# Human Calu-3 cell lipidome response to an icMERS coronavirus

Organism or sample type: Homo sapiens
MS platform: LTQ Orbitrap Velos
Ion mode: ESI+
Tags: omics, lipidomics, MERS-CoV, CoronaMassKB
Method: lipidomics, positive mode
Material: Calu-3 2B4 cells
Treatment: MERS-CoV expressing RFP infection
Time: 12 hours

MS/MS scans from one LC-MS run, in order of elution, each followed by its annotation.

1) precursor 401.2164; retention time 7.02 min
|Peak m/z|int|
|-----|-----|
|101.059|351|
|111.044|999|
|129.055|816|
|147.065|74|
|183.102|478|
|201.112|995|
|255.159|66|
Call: The ion is C20H33O8+.
Peak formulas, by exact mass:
  101.059 C5H9O2+
  111.044 C6H7O2+
  129.055 C6H9O3+
  147.065 C6H11O4+
  183.102 C10H15O3+
  201.112 C10H17O4+
  255.159 C14H23O4+ (loss of C6H10O4)

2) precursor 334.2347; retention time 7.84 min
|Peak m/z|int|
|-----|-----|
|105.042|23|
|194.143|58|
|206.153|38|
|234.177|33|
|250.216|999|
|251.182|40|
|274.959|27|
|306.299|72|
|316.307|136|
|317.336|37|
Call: The ion is C18H33NNaO3+. Another ion of the same compound would help confirm this.
Peak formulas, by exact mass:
  250.216 C16H28NO+ (loss of C2H5NaO2)

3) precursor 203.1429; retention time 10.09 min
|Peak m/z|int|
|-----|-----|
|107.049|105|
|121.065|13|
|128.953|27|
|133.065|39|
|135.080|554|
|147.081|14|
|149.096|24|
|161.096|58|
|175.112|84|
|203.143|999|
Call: The ion is C14H19O+.
Peak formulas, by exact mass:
  107.049 C7H7O+ (loss of C7H12)
  133.065 C9H9O+ (loss of C5H10)
  135.080 C9H11O+ (loss of C5H8)
  149.096 C10H13O+ (loss of C4H6)
  161.096 C11H13O+ (loss of C3H6)
  175.112 C12H15O+ (loss of C2H4)
  203.143 C14H19O+ precursor

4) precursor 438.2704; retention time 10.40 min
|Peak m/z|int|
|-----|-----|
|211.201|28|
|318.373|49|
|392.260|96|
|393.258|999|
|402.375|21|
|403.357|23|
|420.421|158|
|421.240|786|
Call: Not annotated.

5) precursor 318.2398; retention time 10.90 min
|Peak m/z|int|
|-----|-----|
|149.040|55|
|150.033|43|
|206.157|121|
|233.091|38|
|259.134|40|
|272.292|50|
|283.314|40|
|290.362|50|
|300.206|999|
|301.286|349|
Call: The ion is C18H33NNaO2+. Another ion of the same compound would help confirm this.

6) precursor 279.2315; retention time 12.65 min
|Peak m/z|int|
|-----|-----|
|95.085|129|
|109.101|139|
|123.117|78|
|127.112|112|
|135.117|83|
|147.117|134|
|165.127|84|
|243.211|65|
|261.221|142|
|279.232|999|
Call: The ion is C18H31O2+.
Peak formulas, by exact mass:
  95.085 C7H11+ (loss of C11H20O2)
  109.101 C8H13+ (loss of C10H18O2)
  123.117 C9H15+ (loss of C9H16O2)
  127.112 C8H15O+ (loss of C10H16O)
  135.117 C10H15+ (loss of C8H16O2)
  147.117 C11H15+ (loss of C7H16O2)
  165.127 C11H17O+ (loss of C7H14O)
  243.211 C18H27+ (loss of 2 H2O)
  261.221 C18H29O+ (loss of H2O)
  279.232 C18H31O2+ precursor

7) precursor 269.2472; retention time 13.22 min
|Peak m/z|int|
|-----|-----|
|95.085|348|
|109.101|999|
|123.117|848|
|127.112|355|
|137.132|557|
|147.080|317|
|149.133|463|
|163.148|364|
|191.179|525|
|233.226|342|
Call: The ion is C17H33O2+.
Peak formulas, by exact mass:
  95.085 C7H11+ (loss of C10H22O2)
  109.101 C8H13+ (loss of C9H20O2)
  123.117 C9H15+ (loss of C8H18O2)
  127.112 C8H15O+ (loss of C9H18O)
  137.132 C10H17+ (loss of C7H16O2)
  191.179 C14H23+ (loss of C3H10O2)
  233.226 C17H29+ (loss of 2 H2O)

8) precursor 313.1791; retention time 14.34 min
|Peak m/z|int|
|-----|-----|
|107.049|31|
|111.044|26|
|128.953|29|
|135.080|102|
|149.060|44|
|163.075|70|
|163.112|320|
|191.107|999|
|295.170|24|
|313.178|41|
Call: The ion is C20H25O3+.
Peak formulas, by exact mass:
  135.080 C9H11O+ (loss of C11H14O2)
  149.060 C9H9O2+ (loss of C11H16O)
  163.075 C10H11O2+ (loss of C10H14O)
  163.112 C11H15O+ (loss of C9H10O2)
  191.107 C12H15O2+ (loss of C8H10O)
  313.178 C20H25O3+ precursor

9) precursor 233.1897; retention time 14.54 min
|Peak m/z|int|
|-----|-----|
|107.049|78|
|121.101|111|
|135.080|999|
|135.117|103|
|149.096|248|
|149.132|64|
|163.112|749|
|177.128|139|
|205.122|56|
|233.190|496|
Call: The ion is C16H25O+.
Peak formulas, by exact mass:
  107.049 C7H7O+ (loss of C9H18)
  121.101 C9H13+ (loss of C7H12O)
  135.080 C9H11O+ (loss of C7H14)
  135.117 C10H15+ (loss of C6H10O)
  149.096 C10H13O+ (loss of C6H12)
  149.132 C11H17+ (loss of C5H8O)
  163.112 C11H15O+ (loss of C5H10)
  177.128 C12H17O+ (loss of C4H8)
  233.190 C16H25O+ precursor

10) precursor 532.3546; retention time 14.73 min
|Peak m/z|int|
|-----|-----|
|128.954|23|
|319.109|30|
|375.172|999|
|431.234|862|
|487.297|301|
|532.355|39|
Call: Ion C31H51NO4P+; neutral C31H50NO4P, RDBE 8; structure open.
Peak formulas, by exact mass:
  375.172 C21H28O4P+ (loss of C10H23N)
  431.234 C25H36O4P+ (loss of C6H15N)
  487.297 C29H44O4P+ (loss of C2H7N)
  532.355 C31H51NO4P+ precursor

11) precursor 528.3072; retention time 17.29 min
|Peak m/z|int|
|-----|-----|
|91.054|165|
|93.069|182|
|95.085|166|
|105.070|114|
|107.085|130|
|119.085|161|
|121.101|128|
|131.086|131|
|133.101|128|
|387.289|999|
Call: Lipid: LPE 22:5 (C27H46NO7P, [M+H]+).
Peak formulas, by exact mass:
  91.054 C7H7+
  93.069 C7H9+
  95.085 C7H11+
  105.070 C8H9+
  107.085 C8H11+
  119.085 C9H11+
  121.101 C9H13+
  131.086 C10H11+
  133.101 C10H13+
  387.289 C25H39O3+ (loss of C2H8NO4P)

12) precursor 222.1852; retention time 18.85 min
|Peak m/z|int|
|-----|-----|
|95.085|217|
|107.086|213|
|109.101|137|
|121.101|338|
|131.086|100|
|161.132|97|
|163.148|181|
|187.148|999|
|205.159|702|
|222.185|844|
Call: The ion is C14H24NO+.
Peak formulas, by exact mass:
  95.085 C7H11+ (loss of C7H13NO)
  107.086 C8H11+ (loss of C6H13NO)
  109.101 C8H13+ (loss of C6H11NO)
  121.101 C9H13+ (loss of C5H11NO)
  161.132 C12H17+ (loss of C2H7NO)
  163.148 C12H19+ (loss of C2H5NO)
  187.148 C14H19+ (loss of H2O + NH3)
  205.159 C14H21O+ (loss of NH3)
  222.185 C14H24NO+ precursor
